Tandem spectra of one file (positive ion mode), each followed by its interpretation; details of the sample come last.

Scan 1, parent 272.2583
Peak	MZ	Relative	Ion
1	57.070	3
2	86.060	6	C4H8NO+
3	100.076	14	C5H10NO+
4	254.248	100	C16H32NO+ loss of H2O
5	255.251	7
6	272.258	35	precursor
Call: Likely formula C16H33NO2 ([M+H]+, ion C16H34NO2+). Confidence 0.81. RT = 3.6 min.
Possible structures for C16H33NO2 [M+H]+ (probability): CCCCCCCCCCCCN1CCOC(O)C1 (in silico), p=0.11; none of these, p=0.89

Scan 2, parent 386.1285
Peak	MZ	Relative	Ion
1	80.948	2
2	106.065	4	C7H8N+
3	108.044	2	C6H6NO+
4	156.011	12	C6H6NO2S+
5	229.108	45	C12H13N4O+
6	230.116	22	C12H14N4O+•
7	231.124	26	C12H15N4O+
8	293.069	5
9	320.151	6
10	386.129	100	precursor
Call: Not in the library, but it fragments like Sulfapyrazole (Cc1cc(NS(=O)(=O)c2ccc(N)cc2)n(-c2ccccc2)n1) offset by +57.0215 = +C2H3NO. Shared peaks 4, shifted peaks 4. So [M+H]+ of C18H19N5O3S. The link is tentative. RT = 3.6 min

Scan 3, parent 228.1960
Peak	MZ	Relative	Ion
1	67.055	28	C5H7+
2	69.070	24	C5H9+
3	81.070	41	C6H9+
4	83.086	43	C6H11+
5	95.086	100	C7H11+
6	97.101	28	C7H13+
7	109.101	62	C8H13+
8	133.101	18	C10H13+ loss of C3H13NO2
9	175.148	65	C13H19+ loss of 2 H2O + NH3
10	193.159	28	C13H21O+ loss of H2O + NH3
Call: The ion is C13H26NO2+. Confidence 1.00. RT = 3.7 min

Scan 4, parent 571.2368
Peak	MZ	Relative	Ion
1	195.063	31	C8H12NaO4+
2	209.078	19	C9H14NaO4+
3	213.073	10	C8H14NaO5+
4	281.100	37	C12H18NaO6+
5	295.116	52	C13H20NaO6+
6	299.110	31	C12H20NaO7+
7	381.152	28	C17H26NaO8+
8	385.149	13	C18H25O9+
9	471.186	9
10	571.235	100	precursor
Call: Likely formula C25H40O13 ([M+Na]+, ion C25H40NaO13+). Likely class: Carboxylic acids and derivatives. Confidence 0.98. RT = 3.7 min.
Possible structures for C25H40O13 [M+Na]+ (probability): COC(=O)CC(C)OC(=O)CC(C)OC(=O)CC(C)OC(=O)CC(C)OC(=O)CC(C)OC(=O)CC(C)O (in silico), p=0.18; CCC(O)C(=O)OC(CC)C(=O)OC(CC)C(=O)OC(CC)C(=O)OC(CC)C(=O)OC(CC)C(=O)OC, p=0.04; none of these, p=0.78

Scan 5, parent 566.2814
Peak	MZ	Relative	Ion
1	69.034	100	C4H5O+
2	87.045	10	C4H7O2+
3	101.060	4
4	119.071	3
5	155.070	37	C8H11O3+
6	173.082	3
7	205.108	3
8	241.108	4
9	259.118	7	C12H19O6+
10	512.512	3
Call: Likely formula C25H40O13 ([M+NH4]+, ion C25H44NO13+). Confidence 0.98. RT = 3.7 min.
Possible structures for C25H40O13 [M+NH4]+ (probability): COC(=O)CC(C)OC(=O)CC(C)OC(=O)CC(C)OC(=O)CC(C)OC(=O)CC(C)OC(=O)CC(C)O (in silico), p=0.20; none of these, p=0.80

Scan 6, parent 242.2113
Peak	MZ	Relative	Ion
1	57.070	26	C4H9+
2	71.049	20	C4H7O+
3	71.086	23	C5H11+
4	81.070	21	C6H9+
5	83.086	18	C6H11+
6	95.086	19	C7H11+
7	109.101	11	C8H13+
8	133.101	9	C10H13+
9	210.185	21	C13H24NO+ loss of CH4O
10	242.212	100	precursor
Call: The ion is C14H28NO2+. Confidence 0.98. RT = 3.7 min

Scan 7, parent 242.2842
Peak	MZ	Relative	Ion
1	57.070	18	C4H9+
2	71.086	21	C5H11+
3	130.159	10	C8H20N+
4	242.284	100	precursor
Call: The ion is C16H36N+. Confidence 1.00. RT = 3.7 min

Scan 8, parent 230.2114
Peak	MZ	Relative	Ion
1	57.070	76	C4H9+
2	58.066	3
3	100.076	9
4	148.087	12
5	156.139	100	C9H18NO+ loss of C4H10O
6	157.142	4
7	189.114	8
8	212.201	43	C13H26NO+ loss of H2O
9	213.205	3
10	230.212	9	precursor
Call: Tentative composition C13H28NO2+. Another ion of the same compound would help confirm this. Confidence 0.88. RT = 3.7 min

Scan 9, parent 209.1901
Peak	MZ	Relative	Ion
1	83.086	19	C6H11+
2	84.960	20
3	95.085	31	C7H11+
4	107.086	18	C8H11+
5	125.096	37	C8H13O+ loss of C6H12
6	135.117	31	C10H15+ loss of C4H10O
7	150.066	58
8	153.128	66	C10H17O+ loss of C4H8
9	168.077	20
10	209.190	100	precursor
Call: The ion is C14H25O+. Confidence 1.00. RT = 3.8 min.
Possible structures for C14H26O2 [M+H-H2O]+ (probability): 2,4,7,9-Tetramethyl-5-decyne-4,7-diol, CC(C)CC(C)(O)C#CC(C)(O)CC(C)C, p=0.29; none of these, p=0.71

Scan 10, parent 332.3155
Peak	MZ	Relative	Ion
1	57.070	2	C4H9+
2	70.065	4	C4H8N+
3	88.076	12	C4H10NO+
4	91.054	3	C7H7+
5	95.086	2	C7H11+
6	102.091	7	C5H12NO+
7	270.279	47	C17H36NO+ loss of C2H6O2
8	271.283	4
9	314.305	3	C19H40NO2+ loss of H2O
10	332.316	100	precursor
Call: The ion is C19H42NO3+. Likely class: Organonitrogen compounds. Confidence 0.99. RT = 3.8 min

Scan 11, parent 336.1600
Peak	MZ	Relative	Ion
1	80.948	5
2	81.070	4
3	123.117	12	C9H15+
4	124.112	29	C8H14N+
5	136.053	100	C8H8O2+•
6	201.164	4
7	242.138	6
8	336.158	14	precursor
Call: Precursor ion composition C21H22NO3+; no structure assigned. RT = 3.8 min

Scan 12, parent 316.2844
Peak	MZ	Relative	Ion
1	57.070	63	C4H9+
2	69.070	77	C5H9+
3	71.086	65	C5H11+
4	81.070	100	C6H9+
5	83.086	81	C6H11+
6	95.086	86	C7H11+
7	97.101	79	C7H13+
8	109.101	56	C8H13+
9	245.226	60	C18H29+ loss of H9NO3
10	263.237	49	C18H31O+ loss of 2 H2O + NH3
Call: The ion is C18H38NO3+. Confidence 1.00. RT = 3.8 min

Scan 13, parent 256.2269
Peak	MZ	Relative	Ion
1	67.054	41	C5H7+
2	69.070	76	C5H9+
3	81.070	67	C6H9+
4	83.086	55	C6H11+
5	95.085	100	C7H11+
6	97.101	81	C7H13+
7	109.102	49	C8H13+
8	111.117	33	C8H15+
9	121.101	37	C9H13+
10	203.180	49	C15H23+ loss of 2 H2O + NH3
Call: The ion is C15H30NO2+. Confidence 1.00. RT = 3.8 min

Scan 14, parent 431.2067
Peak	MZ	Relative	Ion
1	69.034	6	C4H5O+
2	107.086	5	C8H11+
3	119.086	35	C9H11+
4	129.055	5	C6H9O3+
5	133.065	100	C9H9O+
6	134.068	4
7	135.080	12	C9H11O+
8	147.065	3
9	151.075	5	C9H11O2+
10	279.122	4
Call: Tentative composition C24H31O7+. Confidence 0.58. RT = 3.8 min

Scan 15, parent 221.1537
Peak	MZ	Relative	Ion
1	69.070	2	C5H9+
2	90.977	6
3	95.085	3	C7H11+
4	121.101	2	C9H13+
5	133.101	10	C10H13+ loss of C4H8O2
6	151.076	8	C9H11O2+ loss of C5H10
7	161.133	35	C12H17+ loss of C2H4O2
8	175.148	3	C13H19+ loss of CH2O2
9	179.143	6	C12H19O+ loss of C2H2O
10	221.154	100	precursor
Call: The ion is C14H21O2+. Confidence 1.00. RT = 3.8 min

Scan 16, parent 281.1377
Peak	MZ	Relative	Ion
1	57.034	12	C3H5O+
2	61.029	10	C2H5O2+
3	69.034	40	C4H5O+
4	83.049	11	C5H7O+
5	85.029	12	C4H5O2+
6	107.086	53	C8H11+
7	111.044	10	C6H7O2+
8	129.055	10	C6H9O3+
9	135.081	100	C9H11O+
10	147.065	8	C6H11O4+
Call: The ion is C15H21O5+. Confidence 1.00. RT = 3.8 min.
Possible structures for C15H22O6 [M+H-H2O]+ (probability): Cc1ccc(C2OC(CO)C(O)C(C(O)CO)O2)cc1C, p=0.27; Cc1ccc(C2OCC(O)C(C(O)C(O)CO)O2)cc1C, p=0.09; Cc1ccc(C2OCC(O)C(C(O)C(O)CO)O2)c(C)c1, p=0.07; none of these, p=0.57

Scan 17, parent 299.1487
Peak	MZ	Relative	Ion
1	69.034	64	C4H5O+
2	81.070	28	C6H9+
3	83.049	24	C5H7O+
4	87.044	26	C4H7O2+
5	89.060	11	C4H9O2+
6	95.086	12	C7H11+
7	107.086	55	C8H11+
8	111.044	23	C6H7O2+
9	129.055	43	C6H9O3+
10	135.081	100	C9H11O+
Call: Likely formula C15H22O6 ([M+H]+, ion C15H23O6+). Confidence 0.95. RT = 3.9 min.
Possible structures for C15H22O6 [M+H]+ (probability): Cc1ccc(C2OCC(O)C(C(O)C(O)CO)O2)cc1C, p=0.14; Cc1ccc(C2OC(CO)C(O)C(C(O)CO)O2)cc1C, p=0.11; Cc1ccc(C2OCC(O)C(C(O)C(O)CO)O2)c(C)c1, p=0.05; none of these, p=0.70

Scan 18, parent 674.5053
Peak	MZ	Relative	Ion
1	57.034	11	C3H5O+
2	59.050	100	C3H7O+
3	99.081	4	C6H11O+
4	101.096	2
5	115.075	7	C6H11O2+
6	117.091	40	C6H13O2+
7	175.133	15	C9H19O3+
8	233.175	6	C12H25O4+
9	447.345	3
Call: PPG (11), CC(O)COC(C)COC(C)COC(C)COC(C)COC(C)COC(C)COC(C)COC(C)COC(C)COC(C)CO; C33H68O12, [M+NH4]+. No standard was run. Confidence 0.94. RT = 3.9 min.
Possible structures for C33H68O12 [M+NH4]+ (probability): PPG (11), CC(O)COC(C)COC(C)COC(C)COC(C)COC(C)COC(C)COC(C)COC(C)COC(C)COC(C)CO, p=0.94; none of these, p=0.06

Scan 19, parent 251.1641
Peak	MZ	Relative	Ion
1	57.070	65	C4H9+
2	139.039	19	C7H7O3+
3	195.102	98	C11H15O3+ loss of C4H8
4	196.105	7
5	251.164	100	precursor
Call: Likely formula C15H22O3 ([M+H]+, ion C15H23O3+). Confidence 0.98. RT = 3.9 min.
Possible structures for C15H22O3 [M+H]+ (probability): 3,5-Di-Tert-Butyl-4-Hydroxybenzoic Acid, CC(C)(C)c1cc(C(=O)O)cc(C(C)(C)C)c1O, p=0.30; none of these, p=0.70

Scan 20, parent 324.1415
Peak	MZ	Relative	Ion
1	80.948	11
2	81.070	20	C6H9+
3	95.086	5	C7H11+
4	98.984	14
5	115.039	10	C5H7O3+
6	123.117	59	C9H15+
7	155.032	100	C5H8NaO4+
8	277.141	63
9	278.144	5
10	324.142	32	precursor
Call: Likely formula C14H23NO6 ([M+Na]+, ion C14H23NNaO6+). Likely class: Fatty Acyls. Confidence 0.95. RT = 3.9 min

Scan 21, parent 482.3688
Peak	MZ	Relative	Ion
1	57.034	100	C3H5O+
2	59.050	38	C3H7O+
3	81.070	6	C6H9+
4	99.080	19	C6H11O+
5	101.096	5	C6H13O+
6	115.075	14	C6H11O2+
7	117.091	13	C6H13O2+
8	157.122	39	C9H17O2+
9	175.133	7	C9H19O3+
10	215.165	5	C12H23O3+
Call: Likely formula C24H48O8 ([M+NH4]+, ion C24H52NO8+). Confidence 0.88. RT = 4.0 min.
Possible structures for C24H48O8 [M+NH4]+ (probability): C=CCOCC(C)OCC(C)OCC(C)OCC(C)OCC(C)OCC(C)OCC(C)O (in silico), p=0.22; none of these, p=0.78

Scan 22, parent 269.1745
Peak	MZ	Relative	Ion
1	109.101	19	C8H13+
2	135.081	10	C9H11O+
3	137.096	9	C9H13O+
4	139.075	12	C8H11O2+
5	149.132	11	C11H17+
6	151.148	11	C11H19+
7	167.143	7	C11H19O+
8	193.159	9	C13H21O+ loss of C2H4O3
9	195.138	100	C12H19O2+ loss of C3H6O2
10	269.174	14	precursor
Call: Likely formula C15H24O4 ([M+H]+, ion C15H25O4+). Confidence 0.91. RT = 4.0 min

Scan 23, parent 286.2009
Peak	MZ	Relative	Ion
1	57.071	4
2	95.086	6	C7H11+
3	109.101	15	C8H13+
4	135.081	5	C9H11O+
5	149.133	4
6	151.149	4	C11H19+
7	195.138	100	C12H19O2+ loss of C3H9NO2
8	196.142	4
9	268.264	4
10	269.175	84	C15H25O4+ loss of NH3
Call: The ion is C15H28NO4+. Confidence 1.00. RT = 4.0 min

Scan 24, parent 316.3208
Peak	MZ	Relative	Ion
1	57.070	9	C4H9+
2	70.066	4
3	71.086	5	C5H11+
4	81.070	3	C6H9+
5	85.101	4	C6H13+
6	88.076	12
7	95.086	2	C7H11+
8	106.086	27
9	121.101	2	C9H13+
10	316.321	100	precursor
Call: The ion is C19H42NO2+. Confidence 1.00. RT = 4.1 min

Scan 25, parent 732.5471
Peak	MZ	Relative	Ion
1	57.034	13	C3H5O+
2	59.050	100	C3H7O+
3	99.080	4
4	101.096	3
5	115.075	9	C6H11O2+
6	117.091	40	C6H13O2+
7	175.133	17	C9H19O3+
8	233.175	6	C12H25O4+
9	447.348	3
Call: PPG (12), CC(O)COC(C)COC(C)COC(C)COC(C)COC(C)COC(C)COC(C)COC(C)COC(C)COC(C)COC(C)CO; C36H74O13, [M+NH4]+. No standard was run. Confidence 0.95. RT = 4.1 min.
Possible structures for C36H74O13 [M+NH4]+ (probability): PPG (12), CC(O)COC(C)COC(C)COC(C)COC(C)COC(C)COC(C)COC(C)COC(C)COC(C)COC(C)COC(C)CO, p=0.95; none of these, p=0.05

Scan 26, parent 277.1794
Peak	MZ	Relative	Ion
1	57.070	48	C4H9+
2	147.044	67	C9H7O2+
3	148.048	4
4	165.055	100	C9H9O3+
5	166.058	3
6	203.106	17	C13H15O2+ loss of C4H10O
7	221.118	41	C13H17O3+ loss of C4H8
8	259.169	3
Call: The ion is C17H25O3+. Confidence 1.00. RT = 4.1 min

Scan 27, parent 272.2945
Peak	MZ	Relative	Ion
1	57.070	11	C4H9+
2	62.061	23	C2H8NO+
3	71.086	10	C5H11+
4	74.997	1
5	85.101	6	C6H13+
6	109.102	1	C8H13+
7	183.114	1
8	195.137	1
9	254.248	2
10	272.295	100	precursor
Call: Likely formula C17H37NO ([M+H]+, ion C17H38NO+). Confidence 0.98. RT = 4.2 min.
Possible structures for C17H37NO [M+H]+ (probability): CCCCCCCCCCCCCC(C)NCCO (in silico), p=0.12; 2-pentadecoxyethanamine, CCCCCCCCCCCCCCCOCCN, p=0.10; none of these, p=0.78

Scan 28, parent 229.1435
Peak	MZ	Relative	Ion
1	57.070	30	C4H9+
2	67.054	2
3	99.008	100	C4H3O3+
4	109.102	5	C8H13+
5	117.018	32	C4H5O4+
6	148.087	4
Call: Likely formula C12H20O4 ([M+H]+, ion C12H21O4+). Confidence 0.99. RT = 4.2 min.
Possible structures for C12H20O4 [M+H]+ (probability): bis(2-methylpropyl) (E)-but-2-enedioate, CC(C)COC(=O)C=CC(=O)OCC(C)C, p=0.30; Dibutyl maleate, CCCCOC(=O)C=CC(=O)OCCCC, p=0.29; bis(2-methylpropyl) 2-methylidenepropanedioate, C=C(C(=O)OCC(C)C)C(=O)OCC(C)C, p=0.05; none of these, p=0.36

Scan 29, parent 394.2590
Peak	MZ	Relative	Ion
1	95.086	21	C7H11+
2	105.070	30	C8H9+
3	131.086	23	C10H11+
4	145.101	31	C11H13+
5	147.117	52	C11H15+
6	157.101	52	C12H13+
7	175.112	100	C12H15O+
8	197.132	25	C15H17+
9	299.200	34	C20H27O2+ loss of C2H9NO3
10	317.211	54	C20H29O3+ loss of C2H7NO2
Call: The ion is C22H36NO5+. Confidence 1.00. RT = 4.2 min

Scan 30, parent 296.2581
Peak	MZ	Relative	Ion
1	57.070	100	C4H9+
2	67.055	44	C5H7+
3	81.070	53	C6H9+
4	95.086	53	C7H11+
5	109.101	51	C8H13+
6	123.117	21	C9H15+
7	127.112	76	C8H15O+
8	135.117	33	C10H15+
9	169.122	43	C10H17O2+
10	279.232	76	C18H31O2+ loss of NH3
Call: The ion is C18H34NO2+. Confidence 0.99. RT = 4.3 min

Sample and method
Source given for the study: environmental samples
Mass spectrometer: Q Exactive
Preparation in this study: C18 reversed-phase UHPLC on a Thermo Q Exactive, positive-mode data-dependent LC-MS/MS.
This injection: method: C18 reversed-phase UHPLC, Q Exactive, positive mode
Dataset: EMP 500 Metabolomics
